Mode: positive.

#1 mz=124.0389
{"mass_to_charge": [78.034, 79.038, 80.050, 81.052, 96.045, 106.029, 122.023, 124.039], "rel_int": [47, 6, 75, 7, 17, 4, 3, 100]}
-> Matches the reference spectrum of nicotinic acid. Formula C6H5NO2, ion [M+H]+, structure O=C(O)c1cccnc1. Isomers are not excluded. It comes off at 19 s.
Peak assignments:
78.034 C5H4N+ (loss of CH2O2)
80.050 C5H6N+ (loss of CO2)
96.045 C5H6NO+ (loss of CO)
106.029 C6H4NO+ (loss of H2O)
124.039 C6H6NO2+ precursor

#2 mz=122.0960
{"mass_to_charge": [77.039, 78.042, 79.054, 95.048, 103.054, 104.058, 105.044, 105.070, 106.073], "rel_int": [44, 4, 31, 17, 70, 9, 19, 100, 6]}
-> Ion formula C8H12N+; adduct and structure open. May be an in-source fragment. Confidence 1.00. It comes off at 48 s.
Peak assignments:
77.039 C6H5+ (loss of C2H7N)
79.054 C6H7+ (loss of C2H5N)
105.070 C8H9+ (loss of NH3)

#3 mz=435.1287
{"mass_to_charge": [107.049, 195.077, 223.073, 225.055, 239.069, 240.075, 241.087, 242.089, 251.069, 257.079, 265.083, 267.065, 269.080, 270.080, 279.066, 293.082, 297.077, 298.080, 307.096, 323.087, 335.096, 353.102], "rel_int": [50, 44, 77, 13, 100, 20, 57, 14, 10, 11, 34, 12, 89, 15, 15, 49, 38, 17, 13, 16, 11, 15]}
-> Ion C21H23O10+, likely [M+H]+ of C21H22O10; structure open. Confidence 0.96. It comes off at 153 s.
Chance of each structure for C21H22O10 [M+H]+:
O=C1c2ccc(O)c(C3OC(CO)C(O)C(O)C3O)c2OC1(O)Cc1ccc(O)cc1, p=0.24
not listed, p=0.76
Peak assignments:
107.049 C7H7O+
225.055 C14H9O3+
239.069 C15H11O3+ (loss of C6H12O7)
241.087 C15H13O3+ (loss of C6H10O7)
251.069 C16H11O3+ (loss of C5H12O7)
257.079 C15H13O4+ (loss of C6H10O6)
267.065 C16H11O4+ (loss of C5H12O6)
269.080 C16H13O4+ (loss of C5H10O6)
293.082 C18H13O4+ (loss of C3H10O6)
297.077 C17H13O5+ (loss of C4H10O5)
307.096 C19H15O4+ (loss of C2H8O6)
335.096 C13H19O10+ (loss of C8H4)
353.102 C20H17O6+ (loss of CH6O4)

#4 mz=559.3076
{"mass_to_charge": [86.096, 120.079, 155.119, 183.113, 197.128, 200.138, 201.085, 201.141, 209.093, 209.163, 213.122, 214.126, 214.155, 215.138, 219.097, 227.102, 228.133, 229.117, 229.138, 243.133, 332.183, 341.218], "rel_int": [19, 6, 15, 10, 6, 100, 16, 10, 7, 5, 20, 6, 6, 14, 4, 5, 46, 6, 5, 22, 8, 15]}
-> Ion C24H43N6O9+, likely [M+H]+ of C24H42N6O9; structure open. Confidence 0.90. It comes off at 189 s.
Peak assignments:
86.096 C5H12N+
183.113 C9H15N2O2+
197.128 C10H17N2O2+
200.138 C9H18N3O2+
201.085 C8H13N2O4+
209.093 C10H13N2O3+
213.122 C10H17N2O3+
214.155 C10H20N3O2+
215.138 C10H19N2O3+
219.097 C8H15N2O5+
229.117 C10H17N2O4+

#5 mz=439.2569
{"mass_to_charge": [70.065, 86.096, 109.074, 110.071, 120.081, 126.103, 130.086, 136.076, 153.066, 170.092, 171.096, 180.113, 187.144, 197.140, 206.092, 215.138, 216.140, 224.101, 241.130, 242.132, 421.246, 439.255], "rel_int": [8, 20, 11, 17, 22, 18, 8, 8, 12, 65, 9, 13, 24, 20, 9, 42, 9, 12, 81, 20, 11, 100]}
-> Ion C21H35N4O6+, likely [M+H]+ of C21H34N4O6; structure open. Confidence 0.90. It comes off at 207 s.
Peak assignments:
70.065 C4H8N+
86.096 C5H12N+
110.071 C5H8N3+
120.081 C8H10N+
126.103 C6H12N3+
130.086 C6H12NO2+
136.076 C8H10NO+
153.066 C7H9N2O2+
170.092 C7H12N3O2+
180.113 C9H14N3O+
187.144 C9H19N2O2+
197.140 C9H17N4O+
206.092 C10H12N3O2+
215.138 C10H19N2O3+
224.101 C10H14N3O3+
241.130 C10H17N4O3+ (loss of C11H18O3)
421.246 C21H33N4O5+ (loss of H2O)
439.255 C21H35N4O6+ precursor

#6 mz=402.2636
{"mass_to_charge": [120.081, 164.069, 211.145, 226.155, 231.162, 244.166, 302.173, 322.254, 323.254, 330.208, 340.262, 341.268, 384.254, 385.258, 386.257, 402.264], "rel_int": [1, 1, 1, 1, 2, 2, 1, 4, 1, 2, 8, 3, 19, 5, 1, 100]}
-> Ion C24H36NO4+, likely [M+H]+ of C24H35NO4; structure open. Confidence 0.86. It comes off at 213 s.
Peak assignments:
120.081 C8H10N+
164.069 C9H10NO2+
302.173 C18H24NO3+ (loss of C6H12O)
322.254 C23H32N+ (loss of CH4O4)
330.208 C20H28NO3+ (loss of C4H8O)
340.262 C23H34NO+ (loss of CH2O3)
384.254 C24H34NO3+ (loss of H2O)
402.264 C24H36NO4+ precursor

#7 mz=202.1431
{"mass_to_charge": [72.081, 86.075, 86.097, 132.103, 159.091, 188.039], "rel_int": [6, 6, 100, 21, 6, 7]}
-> Ion C10H20NO3+, likely [M+H]+ of C10H19NO3; structure open. Confidence 0.96. It comes off at 228 s.
Peak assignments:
72.081 C4H10N+ (loss of C6H10O3)
86.097 C5H12N+ (loss of C5H8O3)
132.103 C6H14NO2+ (loss of C4H6O)

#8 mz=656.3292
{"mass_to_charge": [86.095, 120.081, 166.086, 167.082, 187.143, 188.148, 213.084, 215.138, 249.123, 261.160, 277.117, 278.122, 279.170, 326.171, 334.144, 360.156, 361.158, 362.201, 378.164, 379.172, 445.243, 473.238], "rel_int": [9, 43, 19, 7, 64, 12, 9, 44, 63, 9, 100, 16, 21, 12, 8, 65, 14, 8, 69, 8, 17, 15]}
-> Ion C33H46N5O9+, likely [M+H]+ of C33H45N5O9; structure open. Confidence 0.98. It comes off at 237 s.
Chance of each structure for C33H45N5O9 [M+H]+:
CCC(C)C(NC(=O)C(NC(=O)C(CCC(=O)O)NC(=O)C(N)Cc1ccccc1)C(C)O)C(=O)NC(Cc1ccccc1)C(=O)O (in silico), p=0.12
CC(C)CC(NC(=O)C(NC(=O)C(CCC(=O)O)NC(=O)C(N)Cc1ccccc1)C(C)O)C(=O)NC(Cc1ccccc1)C(=O)O (in silico), p=0.07
not listed, p=0.81
Peak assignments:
86.095 C5H12N+
120.081 C8H10N+
166.086 C9H12NO2+
167.082 C8H11N2O2+
187.143 C9H19N2O2+
215.138 C10H19N2O3+
249.123 C13H17N2O3+
261.160 C15H21N2O2+
277.117 C14H17N2O4+
279.170 C15H23N2O3+
326.171 C15H24N3O5+
334.144 C21H20NO3+
360.156 C18H22N3O5+
362.201 C14H28N5O6+
473.238 C24H33N4O6+ (loss of C9H13NO3)

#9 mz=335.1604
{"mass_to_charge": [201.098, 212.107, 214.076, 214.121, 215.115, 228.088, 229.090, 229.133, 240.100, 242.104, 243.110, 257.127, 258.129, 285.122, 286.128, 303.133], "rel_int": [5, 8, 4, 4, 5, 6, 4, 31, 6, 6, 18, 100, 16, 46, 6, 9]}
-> Ion C17H23N2O5+, likely [M+H]+ of C17H22N2O5; structure open. Confidence 0.94. It comes off at 237 s.
Peak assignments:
212.107 C14H14NO+ (loss of C3H9NO4)
214.121 C14H16NO+ (loss of C3H7NO4)
228.088 C10H14NO5+ (loss of C7H9N)
229.133 C14H17N2O+ (loss of C3H6O4)
240.100 C15H14NO2+ (loss of C2H9NO3)
243.110 C11H17NO5+•
257.127 C15H17N2O2+ (loss of C2H6O3)
285.122 C16H17N2O3+ (loss of CH6O2)
303.133 C16H19N2O4+ (loss of CH4O)

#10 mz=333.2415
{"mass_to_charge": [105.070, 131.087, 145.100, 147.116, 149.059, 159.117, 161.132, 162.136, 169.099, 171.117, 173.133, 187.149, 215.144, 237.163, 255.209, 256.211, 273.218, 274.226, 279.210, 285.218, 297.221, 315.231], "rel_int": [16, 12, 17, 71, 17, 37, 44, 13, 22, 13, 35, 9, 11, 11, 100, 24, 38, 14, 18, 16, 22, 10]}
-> Ion formula C21H33O3+; adduct and structure open. Class: Steroids and steroid derivatives. Confidence 1.00. It comes off at 254 s.
Chance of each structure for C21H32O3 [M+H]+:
17alpha-hydroxypregnenolone, CC(=O)C1(O)CCC2C3CC=C4CC(O)CCC4(C)C3CCC21C, p=0.24
CC(=O)C12OC1CC1C3CCC4CC(O)CCC4(C)C3CCC12C, p=0.08
Epiandrosterone acetate, CC(=O)OC1CCC2(C)C(CCC3C4CCC(=O)C4(C)CCC32)C1, p=0.07
Dihydrotestosterone acetate, CC(=O)OC1CCC2C3CCC4CC(=O)CCC4(C)C3CCC12C, p=0.05
CC(=O)OC1CCC2C3CCC4CC(=O)CCC4C3(C)CCC12C, p=0.05
not listed, p=0.51
Peak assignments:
105.070 C8H9+
145.100 C11H13+ (loss of C10H20O3)
147.116 C11H15+ (loss of C10H18O3)
149.059 C9H9O2+ (loss of C12H24O)
159.117 C12H15+ (loss of C9H18O3)
161.132 C12H17+ (loss of C9H16O3)
171.117 C13H15+ (loss of C8H18O3)
173.133 C13H17+ (loss of C8H16O3)
187.149 C14H19+ (loss of C7H14O3)
215.144 C15H19O+ (loss of C6H14O2)
237.163 C18H21+ (loss of C3H12O3)
255.209 C19H27+ (loss of C2H6O3)
279.210 C21H27+ (loss of 3 H2O)
297.221 C21H29O+ (loss of 2 H2O)
315.231 C21H31O2+ (loss of H2O)

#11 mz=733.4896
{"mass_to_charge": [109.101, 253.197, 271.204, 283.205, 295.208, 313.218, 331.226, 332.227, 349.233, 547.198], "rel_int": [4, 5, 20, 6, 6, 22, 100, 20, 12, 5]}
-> Ion formula C42H69O10+; adduct and structure open. Confidence 0.99. It comes off at 262 s.
Chance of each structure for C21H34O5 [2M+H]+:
Cortolone, CC12CCC(O)CC1CCC1C2C(=O)CC2(C)C1CCC2(O)C(O)CO, p=0.30
not listed, p=0.70
Peak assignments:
109.101 C8H13+
271.204 C19H27O+
283.205 C20H27O+
331.226 C21H31O3+

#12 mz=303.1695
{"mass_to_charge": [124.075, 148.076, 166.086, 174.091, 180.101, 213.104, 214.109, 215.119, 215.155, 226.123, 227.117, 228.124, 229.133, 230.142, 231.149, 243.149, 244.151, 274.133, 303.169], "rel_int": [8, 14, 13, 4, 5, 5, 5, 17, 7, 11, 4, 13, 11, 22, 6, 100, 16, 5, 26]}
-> Ion formula C17H23N2O3+; adduct and structure open. Confidence 1.00. It comes off at 292 s.
Peak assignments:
124.075 C7H10NO+ (loss of C10H13NO2)
148.076 C9H10NO+ (loss of C8H13NO2)
166.086 C9H12NO2+ (loss of C8H11NO)
174.091 C11H12NO+ (loss of C6H11NO2)
180.101 C10H14NO2+ (loss of C7H9NO)
215.119 C13H15N2O+ (loss of C4H8O2)
226.123 C15H16NO+ (loss of C2H7NO2)
227.117 C14H15N2O+ (loss of C3H8O2)
228.124 C14H16N2O+•
229.133 C14H17N2O+ (loss of C3H6O2)
230.142 C14H18N2O+•
231.149 C14H19N2O+ (loss of C3H4O2)
243.149 C15H19N2O+ (loss of C2H4O2)
303.169 C17H23N2O3+ precursor

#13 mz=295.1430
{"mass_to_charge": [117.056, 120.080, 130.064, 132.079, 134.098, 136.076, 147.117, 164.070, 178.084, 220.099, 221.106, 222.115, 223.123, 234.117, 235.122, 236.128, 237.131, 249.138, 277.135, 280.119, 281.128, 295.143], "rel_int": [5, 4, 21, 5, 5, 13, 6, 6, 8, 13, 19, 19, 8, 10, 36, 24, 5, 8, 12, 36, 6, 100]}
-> Ion formula C18H19N2O2+; adduct and structure open. Confidence 0.99. It comes off at 307 s.
Peak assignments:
120.080 C8H10N+ (loss of C10H9NO2)
130.064 C9H8N+ (loss of C9H11NO2)
136.076 C8H10NO+ (loss of C10H9NO)
147.117 C11H15+ (loss of C7H4N2O2)
164.070 C9H10NO2+ (loss of C9H9N)
220.099 C15H12N2+•
221.106 C15H13N2+ (loss of C3H6O2)
222.115 C15H14N2+•
223.123 C15H15N2+ (loss of C3H4O2)
235.122 C16H15N2+ (loss of C2H4O2)
249.138 C17H17N2+ (loss of CH2O2)
280.119 C17H16N2O2+•
281.128 C17H17N2O2+ (loss of CH2)
295.143 C18H19N2O2+ precursor

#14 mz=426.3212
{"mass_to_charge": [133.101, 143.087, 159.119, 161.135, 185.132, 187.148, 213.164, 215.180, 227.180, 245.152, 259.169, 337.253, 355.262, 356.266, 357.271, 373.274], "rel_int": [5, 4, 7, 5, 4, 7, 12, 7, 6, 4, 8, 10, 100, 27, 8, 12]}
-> C24H40O5, [M+NH4]+: cholic acid or an isomer (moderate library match). CC(CCC(=O)O)C1CCC2C3C(O)CC4CC(O)CCC4(C)C3CC(O)C12C. It comes off at 318 s.
Peak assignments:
133.101 C10H13+
185.132 C14H17+
187.148 C14H19+
213.164 C16H21+
215.180 C16H23+
227.180 C17H23+ (loss of C7H21NO5)
337.253 C24H33O+ (loss of H11NO4)
355.262 C24H35O2+ (loss of H9NO3)
373.274 C24H37O3+ (loss of 2 H2O + NH3)

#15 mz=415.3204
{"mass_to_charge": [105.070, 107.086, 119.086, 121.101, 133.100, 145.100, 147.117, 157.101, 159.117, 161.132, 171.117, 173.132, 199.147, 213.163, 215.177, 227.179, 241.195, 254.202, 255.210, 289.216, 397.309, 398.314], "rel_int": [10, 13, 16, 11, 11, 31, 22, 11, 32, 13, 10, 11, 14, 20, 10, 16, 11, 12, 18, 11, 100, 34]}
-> Ion formula C27H43O3+; adduct and structure open. Confidence 1.00. It comes off at 368 s.
Peak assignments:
105.070 C8H9+
107.086 C8H11+
119.086 C9H11+
121.101 C9H13+
133.100 C10H13+
145.100 C11H13+
147.117 C11H15+
157.101 C12H13+
159.117 C12H15+
161.132 C12H17+
171.117 C13H15+
173.132 C13H17+
199.147 C15H19+
213.163 C16H21+
215.177 C16H23+
227.179 C17H23+ (loss of C10H20O3)
241.195 C18H25+ (loss of C9H18O3)
254.202 C19H26+•
255.210 C19H27+ (loss of C8H16O3)
289.216 C19H29O2+ (loss of C8H14O)
397.309 C27H41O2+ (loss of H2O)

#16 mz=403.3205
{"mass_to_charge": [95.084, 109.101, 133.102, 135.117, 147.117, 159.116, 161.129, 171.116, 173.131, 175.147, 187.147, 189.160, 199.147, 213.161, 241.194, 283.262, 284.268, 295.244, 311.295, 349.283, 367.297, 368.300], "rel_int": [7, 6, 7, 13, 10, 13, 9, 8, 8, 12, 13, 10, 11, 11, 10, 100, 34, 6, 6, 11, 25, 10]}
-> Ion formula probably C26H43O3+. Confidence 0.62. It comes off at 406 s.
Peak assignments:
95.084 C7H11+
109.101 C8H13+
133.102 C10H13+
135.117 C10H15+
147.117 C11H15+
159.116 C12H15+
171.116 C13H15+
173.131 C13H17+
175.147 C13H19+
187.147 C14H19+
199.147 C15H19+
241.194 C18H25+ (loss of C8H18O3)
283.262 C18H35O2+ (loss of C8H8O)
311.295 C20H39O2+ (loss of C6H4O)
367.297 C26H39O+ (loss of 2 H2O)

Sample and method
Source: Acinonyx jubatus
MS platform: maXis
Time: day 14 of diet change
Health: healthy
Material: feces
Data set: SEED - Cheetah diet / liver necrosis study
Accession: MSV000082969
